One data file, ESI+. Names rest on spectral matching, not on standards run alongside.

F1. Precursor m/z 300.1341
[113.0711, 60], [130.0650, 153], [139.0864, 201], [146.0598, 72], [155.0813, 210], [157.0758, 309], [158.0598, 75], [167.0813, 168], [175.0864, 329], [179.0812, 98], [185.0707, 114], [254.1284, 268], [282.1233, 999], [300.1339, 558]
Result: Composition C16H18N3O3+; not identified further. Likely class: Indoles and derivatives. Elutes at 202 s.
Fragment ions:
- 300.1339 C16H18N3O3+ (precursor)
- 282.1233 C16H16N3O2+ loss of H2O
- 254.1284 C15H16N3O+ loss of CH2O2
- 185.0707 C11H9N2O+
- 179.0812 C9H11N2O2+
- 175.0864 C10H11N2O+
- 167.0813 C8H11N2O2+
- 158.0598 C10H8NO+
- 157.0758 C10H9N2+
- 155.0813 C7H11N2O2+
- 146.0598 C9H8NO+
- 139.0864 C7H11N2O+
- 130.0650 C9H8N+
- 113.0711 C5H9N2O+

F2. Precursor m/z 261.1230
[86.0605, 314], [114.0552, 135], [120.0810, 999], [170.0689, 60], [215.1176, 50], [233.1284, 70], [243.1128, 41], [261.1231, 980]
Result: Composition C14H17N2O3+; not identified further. Elutes at 206 s.
Fragment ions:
- 261.1231 C14H17N2O3+ (precursor)
- 243.1128 C14H15N2O2+ loss of H2O
- 233.1284 C13H17N2O2+ loss of CO
- 215.1176 C13H15N2O+ loss of CH2O2
- 120.0810 C8H10N+
- 114.0552 C5H8NO2+
- 86.0605 C4H8NO+

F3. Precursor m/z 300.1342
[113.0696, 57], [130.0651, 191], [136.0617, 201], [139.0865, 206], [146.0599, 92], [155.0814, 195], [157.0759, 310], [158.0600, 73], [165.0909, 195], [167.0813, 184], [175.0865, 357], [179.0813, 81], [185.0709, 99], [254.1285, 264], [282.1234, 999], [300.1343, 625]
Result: Composition C16H18N3O3+; not identified further. Likely class: Indoles and derivatives. Elutes at 207 s.
Fragment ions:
- 300.1343 C16H18N3O3+ (precursor)
- 282.1234 C16H16N3O2+ loss of H2O
- 254.1285 C15H16N3O+ loss of CH2O2
- 185.0709 C11H9N2O+
- 179.0813 C9H11N2O2+
- 175.0865 C10H11N2O+
- 167.0813 C8H11N2O2+
- 165.0909 C10H13O2+
- 158.0600 C10H8NO+
- 157.0759 C10H9N2+
- 155.0814 C7H11N2O2+
- 146.0599 C9H8NO+
- 139.0865 C7H11N2O+
- 130.0651 C9H8N+

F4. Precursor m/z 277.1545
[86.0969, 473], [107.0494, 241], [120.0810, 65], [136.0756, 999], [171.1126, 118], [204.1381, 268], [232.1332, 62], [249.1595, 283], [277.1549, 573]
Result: Putatively Cyclo(Tyr-Leu) (C15H20N2O3, [M+H]+): CC(C)CC1NC(=O)C(Cc2ccc(O)cc2)NC1=O A positional isomer or stereoisomer could give the same spectrum. Elutes at 211 s.
Fragment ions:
- 277.1549 C15H21N2O3+ (precursor)
- 249.1595 C14H21N2O2+ loss of CO
- 232.1332 C14H18NO2+ loss of CH3NO
- 204.1381 C13H18NO+ loss of C2H3NO2
- 171.1126 C8H15N2O2+
- 136.0756 C8H10NO+
- 107.0494 C7H7O+
- 86.0969 C5H12N+

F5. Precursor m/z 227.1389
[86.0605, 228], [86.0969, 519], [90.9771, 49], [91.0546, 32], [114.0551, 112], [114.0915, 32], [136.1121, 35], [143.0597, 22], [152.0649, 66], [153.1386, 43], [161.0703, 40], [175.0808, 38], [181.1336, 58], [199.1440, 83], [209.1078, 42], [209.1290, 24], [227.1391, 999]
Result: Composition C11H19N2O3+; not identified further. Likely class: Carboxylic acids and derivatives. Elutes at 212 s.
Fragment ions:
- 227.1391 C11H19N2O3+ (precursor)
- 209.1290 C11H17N2O2+ loss of H2O
- 199.1440 C10H19N2O2+ loss of CO
- 181.1336 C10H17N2O+ loss of CH2O2
- 161.0703 C9H9N2O+ loss of C2H10O2
- 153.1386 C9H17N2+ loss of C2H2O3
- 143.0597 C9H7N2+ loss of C2H12O3
- 136.1121 C9H14N+ loss of C2H5NO3
- 114.0915 C6H12NO+
- 114.0551 C5H8NO2+
- 91.0546 C7H7+
- 86.0969 C5H12N+
- 86.0605 C4H8NO+

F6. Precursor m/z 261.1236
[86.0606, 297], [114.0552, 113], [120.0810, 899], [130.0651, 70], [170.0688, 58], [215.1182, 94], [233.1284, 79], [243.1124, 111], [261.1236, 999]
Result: Tentative: cyclo(-L-Phe-D-6-Hyp) (C14H16N2O3, [M+H]+), O=C1C(Cc2ccccc2)NC(=O)C2(O)CCCN12, or a close isomer. Ambiguous: cyclo(Phe-4-Hyp) (O=C1NC(Cc2ccccc2)C(=O)N2CC(O)CC12) fits too. Elutes at 213 s.
Fragment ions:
- 261.1236 C14H17N2O3+ (precursor)
- 215.1182 C13H15N2O+ loss of CH2O2
- 130.0651 C9H8N+
- 120.0810 C8H10N+
- 114.0552 C5H8NO2+
- 86.0606 C4H8NO+

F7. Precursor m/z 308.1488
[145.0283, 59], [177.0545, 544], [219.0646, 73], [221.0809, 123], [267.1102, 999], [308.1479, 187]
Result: Composition C16H22NO5+; not identified further. Likely class: Cinnamic acids and derivatives. Elutes at 217 s.
Fragment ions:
- 308.1479 C16H22NO5+ (precursor)
- 267.1102 C13H17NO5+•
- 221.0809 C12H13O4+ loss of C4H9NO
- 219.0646 C12H11O4+ loss of C4H11NO
- 177.0545 C10H9O3+
- 145.0283 C9H5O2+

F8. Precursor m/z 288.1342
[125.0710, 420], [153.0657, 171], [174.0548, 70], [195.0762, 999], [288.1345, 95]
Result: Composition C15H18N3O3+; not identified further. Elutes at 219 s.
Fragment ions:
- 288.1345 C15H18N3O3+ (precursor)
- 195.0762 C9H11N2O3+ loss of C6H7N
- 174.0548 C10H8NO2+
- 153.0657 C7H9N2O2+
- 125.0710 C6H9N2O+

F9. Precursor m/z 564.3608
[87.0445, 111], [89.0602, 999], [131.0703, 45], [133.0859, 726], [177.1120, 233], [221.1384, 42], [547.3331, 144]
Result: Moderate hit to dodecaethylene glycol, OCCOCCOCCOCCOCCOCCOCCOCCOCCOCCOCCOCCO; C24H50O13 as [M+NH4]+. The formula is firmer than the structure. Compound class: Organic oxygen compounds / Organooxygen compounds. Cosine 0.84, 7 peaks. Elutes at 220 s.
Fragment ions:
- 547.3331 C24H51O13+ loss of NH3
- 221.1384 C10H21O5+
- 177.1120 C8H17O4+
- 133.0859 C6H13O3+
- 131.0703 C6H11O3+
- 89.0602 C4H9O2+
- 87.0445 C4H7O2+

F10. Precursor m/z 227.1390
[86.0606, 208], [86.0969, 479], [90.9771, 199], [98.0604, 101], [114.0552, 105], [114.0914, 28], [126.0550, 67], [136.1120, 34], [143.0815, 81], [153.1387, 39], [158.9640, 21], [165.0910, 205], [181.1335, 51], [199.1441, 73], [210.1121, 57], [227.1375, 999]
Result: [M+H]+ of C11H18N2O3. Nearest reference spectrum cyclo(L-Leu-L-4-Hyp), CC(C)CC1NC(=O)C2CC(O)CN2C1=O; the fit is partial, so an isomer is as likely. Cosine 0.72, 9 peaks. Elutes at 223 s.
Fragment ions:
- 227.1375 C11H19N2O3+ (precursor)
- 199.1441 C10H19N2O2+ loss of CO
- 181.1335 C10H17N2O+ loss of CH2O2
- 153.1387 C9H17N2+ loss of C2H2O3
- 143.0815 C6H11N2O2+ loss of C5H8O
- 136.1120 C9H14N+ loss of C2H5NO3
- 114.0914 C6H12NO+
- 114.0552 C5H8NO2+
- 86.0969 C5H12N+
- 86.0606 C4H8NO+

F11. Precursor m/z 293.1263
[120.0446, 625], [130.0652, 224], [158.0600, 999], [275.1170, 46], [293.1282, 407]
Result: Composition C18H17N2O2+; not identified further. Elutes at 223 s.
Fragment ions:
- 293.1282 C18H17N2O2+ (precursor)
- 275.1170 C18H15N2O+ loss of H2O
- 158.0600 C10H8NO+
- 130.0652 C9H8N+
- 120.0446 C7H6NO+

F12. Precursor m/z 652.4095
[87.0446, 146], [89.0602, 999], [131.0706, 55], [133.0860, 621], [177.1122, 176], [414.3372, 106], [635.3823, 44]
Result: [M+NH4]+ of C28H58O15. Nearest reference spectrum HO-PEG14-OH, OCCOCCOCCOCCOCCOCCOCCOCCOCCOCCOCCOCCOCCOCCO; the fit is partial, so an isomer is as likely. Elutes at 224 s.
Fragment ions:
- 177.1122 C8H17O4+
- 133.0860 C6H13O3+
- 131.0706 C6H11O3+
- 89.0602 C4H9O2+
- 87.0446 C4H7O2+

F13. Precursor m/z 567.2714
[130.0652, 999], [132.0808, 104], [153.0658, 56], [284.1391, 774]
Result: Composition C32H35N6O4+; not identified further. Likely class: Carboxylic acids and derivatives. Elutes at 225 s.
Fragment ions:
- 284.1391 C16H18N3O2+
- 153.0658 C7H9N2O2+
- 132.0808 C9H10N+
- 130.0652 C9H8N+

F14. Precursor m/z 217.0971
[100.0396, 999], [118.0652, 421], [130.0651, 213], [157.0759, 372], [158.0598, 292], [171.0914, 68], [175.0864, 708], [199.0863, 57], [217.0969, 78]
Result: Composition C12H13N2O2+; not identified further. Elutes at 229 s.
Fragment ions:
- 217.0969 C12H13N2O2+ (precursor)
- 199.0863 C12H11N2O+ loss of H2O
- 175.0864 C10H11N2O+ loss of C2H2O
- 171.0914 C11H11N2+ loss of CH2O2
- 158.0598 C10H8NO+ loss of C2H5NO
- 157.0759 C10H9N2+ loss of C2H4O2
- 130.0651 C9H8N+ loss of C3H5NO2
- 118.0652 C8H8N+ loss of C4H5NO2
- 100.0396 C4H6NO2+

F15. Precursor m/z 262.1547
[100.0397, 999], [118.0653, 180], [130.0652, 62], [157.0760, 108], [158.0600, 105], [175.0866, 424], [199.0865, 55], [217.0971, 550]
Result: Formula only (level 4): ion C14H20N3O2+; adduct uncertain. Elutes at 232 s.
Fragment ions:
- 217.0971 C12H13N2O2+ loss of C2H7N
- 199.0865 C12H11N2O+ loss of C2H9NO
- 175.0866 C10H11N2O+ loss of C4H9NO
- 158.0600 C10H8NO+
- 157.0760 C10H9N2+
- 130.0652 C9H8N+
- 118.0653 C8H8N+
- 100.0397 C4H6NO2+

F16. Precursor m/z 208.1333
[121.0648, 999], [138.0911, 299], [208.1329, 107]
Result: Composition C12H18NO2+; not identified further. Likely class: Phenols. Elutes at 232 s.
Fragment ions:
- 208.1329 C12H18NO2+ (precursor)
- 138.0911 C8H12NO+ loss of C4H6O
- 121.0648 C8H9O+ loss of C4H9NO

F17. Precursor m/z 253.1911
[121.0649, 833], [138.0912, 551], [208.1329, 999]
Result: Composition C14H25N2O2+; not identified further. Elutes at 232 s.
Fragment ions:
- 208.1329 C12H18NO2+ loss of C2H7N
- 138.0912 C8H12NO+
- 121.0649 C8H9O+

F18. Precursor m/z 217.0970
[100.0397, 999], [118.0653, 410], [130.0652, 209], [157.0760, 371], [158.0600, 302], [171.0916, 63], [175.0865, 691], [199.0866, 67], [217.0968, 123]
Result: Composition C12H13N2O2+; not identified further. Likely class: Indoles and derivatives. Elutes at 235 s.
Fragment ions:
- 217.0968 C12H13N2O2+ (precursor)
- 199.0866 C12H11N2O+ loss of H2O
- 175.0865 C10H11N2O+ loss of C2H2O
- 171.0916 C11H11N2+ loss of CH2O2
- 158.0600 C10H8NO+ loss of C2H5NO
- 157.0760 C10H9N2+ loss of C2H4O2
- 130.0652 C9H8N+ loss of C3H5NO2
- 118.0653 C8H8N+ loss of C4H5NO2
- 100.0397 C4H6NO2+

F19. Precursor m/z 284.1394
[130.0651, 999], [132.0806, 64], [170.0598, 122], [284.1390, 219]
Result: Putatively cyclo(L-Trp-L-Pro) (C16H17N3O2, [M+H]+): O=C1NC(Cc2c[nH]c3ccccc23)C(=O)N2CCCC12. Belongs to Organic acids and derivatives / Carboxylic acids and derivatives. Elutes at 235 s.
Fragment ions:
- 284.1390 C16H18N3O2+ (precursor)
- 170.0598 C11H8NO+
- 132.0806 C9H10N+ (piece *Cc1c[nH]c2ccccc12)
- 130.0651 C9H8N+ indolylmethyl (quinolinium)

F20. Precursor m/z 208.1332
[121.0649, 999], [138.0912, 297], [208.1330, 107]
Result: Composition C12H18NO2+; not identified further. Likely class: Phenols. Elutes at 237 s.
Fragment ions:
- 208.1330 C12H18NO2+ (precursor)
- 138.0912 C8H12NO+ loss of C4H6O
- 121.0649 C8H9O+ loss of C4H9NO

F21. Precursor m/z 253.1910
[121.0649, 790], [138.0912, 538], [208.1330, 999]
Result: Composition C14H25N2O2+; not identified further. Elutes at 238 s.
Fragment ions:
- 208.1330 C12H18NO2+ loss of C2H7N
- 138.0912 C8H12NO+
- 121.0649 C8H9O+

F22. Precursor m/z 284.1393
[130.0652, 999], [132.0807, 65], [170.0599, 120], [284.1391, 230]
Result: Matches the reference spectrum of cyclo(L-Trp-L-Pro). Formula C16H17N3O2, ion [M+H]+, structure c1ccc2c(CC3NC(=O)C4CCCN4C3=O)c[nH]c2c1. Class: Organic acids and derivatives / Carboxylic acids and derivatives. Elutes at 241 s.
Fragment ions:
- 284.1391 C16H18N3O2+ (precursor)
- 170.0599 C11H8NO+
- 132.0807 C9H10N+ (piece *Cc1c[nH]c2ccccc12)
- 130.0652 C9H8N+ indolylmethyl (quinolinium)

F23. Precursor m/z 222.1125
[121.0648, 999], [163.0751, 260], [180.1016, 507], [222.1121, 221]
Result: Composition C12H16NO3+; not identified further. Elutes at 242 s.
Fragment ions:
- 222.1121 C12H16NO3+ (precursor)
- 180.1016 C10H14NO2+ loss of C2H2O
- 163.0751 C10H11O2+ loss of C2H5NO
- 121.0648 C8H9O+

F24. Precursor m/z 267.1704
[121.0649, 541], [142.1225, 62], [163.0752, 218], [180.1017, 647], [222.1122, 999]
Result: C14H23N2O3+ fits the precursor and fragments; [M+H]+ of C14H22N2O3. Structure not assigned. Elutes at 242 s.
Fragment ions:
- 222.1122 C12H16NO3+ loss of C2H7N
- 180.1017 C10H14NO2+ loss of C4H9NO
- 163.0752 C10H11O2+
- 142.1225 C8H16NO+
- 121.0649 C8H9O+

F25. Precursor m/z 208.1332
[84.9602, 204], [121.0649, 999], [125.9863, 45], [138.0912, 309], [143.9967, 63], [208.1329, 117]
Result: Composition C12H18NO2+; not identified further. Likely class: Phenols. Elutes at 243 s.
Fragment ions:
- 208.1329 C12H18NO2+ (precursor)
- 138.0912 C8H12NO+ loss of C4H6O
- 121.0649 C8H9O+ loss of C4H9NO

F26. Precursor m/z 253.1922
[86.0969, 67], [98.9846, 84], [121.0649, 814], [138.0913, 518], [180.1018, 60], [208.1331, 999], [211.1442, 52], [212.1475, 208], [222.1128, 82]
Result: Composition C14H25N2O2+; not identified further. Likely class: Phenols. Elutes at 243 s.
Fragment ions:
- 211.1442 C11H19N2O2+ loss of C3H6
- 208.1331 C12H18NO2+ loss of C2H7N
- 180.1018 C10H14NO2+ loss of C4H11N
- 138.0913 C8H12NO+
- 121.0649 C8H9O+
- 86.0969 C5H12N+

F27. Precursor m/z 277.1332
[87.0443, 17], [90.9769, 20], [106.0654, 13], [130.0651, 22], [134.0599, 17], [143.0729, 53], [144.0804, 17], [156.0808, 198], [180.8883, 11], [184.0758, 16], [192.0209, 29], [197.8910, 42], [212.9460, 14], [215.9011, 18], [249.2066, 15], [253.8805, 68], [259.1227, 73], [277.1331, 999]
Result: Composition C18H17N2O+; not identified further. Elutes at 244 s.
Fragment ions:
- 277.1331 C18H17N2O+ (precursor)
- 259.1227 C18H15N2+ loss of H2O
- 184.0758 C12H10NO+ loss of C6H7N
- 156.0808 C11H10N+
- 144.0804 C10H10N+
- 143.0729 C10H9N+•
- 134.0599 C8H8NO+
- 130.0651 C9H8N+
- 106.0654 C7H8N+

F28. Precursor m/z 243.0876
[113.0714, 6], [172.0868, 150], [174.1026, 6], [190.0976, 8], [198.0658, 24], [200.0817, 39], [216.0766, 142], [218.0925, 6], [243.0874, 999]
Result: Neutral formula C12H10N4O2 ([M+H]+); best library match lumichrome, SMILES Cc1cc2nc3nc(O)nc(O)c3nc2cc1C. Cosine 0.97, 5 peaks. Elutes at 252 s.
Fragment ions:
- 243.0874 C12H11N4O2+ (precursor)
- 216.0766 C11H10N3O2+ loss of HCN
- 200.0817 C11H10N3O+ loss of HNCO
- 198.0658 C11H8N3O+ loss of CH3NO
- 172.0868 C10H10N3+ loss of C2HNO2

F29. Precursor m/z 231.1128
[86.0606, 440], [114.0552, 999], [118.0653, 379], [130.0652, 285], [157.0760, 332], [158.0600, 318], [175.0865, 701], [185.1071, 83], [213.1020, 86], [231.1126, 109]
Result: Composition C13H15N2O2+; not identified further. Likely class: Indoles and derivatives. Elutes at 256 s.
Fragment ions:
- 231.1126 C13H15N2O2+ (precursor)
- 213.1020 C13H13N2O+ loss of H2O
- 185.1071 C12H13N2+ loss of CH2O2
- 175.0865 C10H11N2O+ loss of C3H4O
- 158.0600 C10H8NO+ loss of C3H7NO
- 157.0760 C10H9N2+ loss of C3H6O2
- 130.0652 C9H8N+
- 118.0653 C8H8N+
- 114.0552 C5H8NO2+
- 86.0606 C4H8NO+

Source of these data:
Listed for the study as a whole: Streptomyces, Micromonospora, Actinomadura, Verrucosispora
Mass spectrometer: Q Exactive
Extract: ethyl acetate
Medium: medium A1
Material: bacterial culture crude extract
Time: 7 days
Strain: PTE-012
Method: Q Exactive, C18, positive mode
Title: Bacterial extracts from Spur Estremadura
Accession: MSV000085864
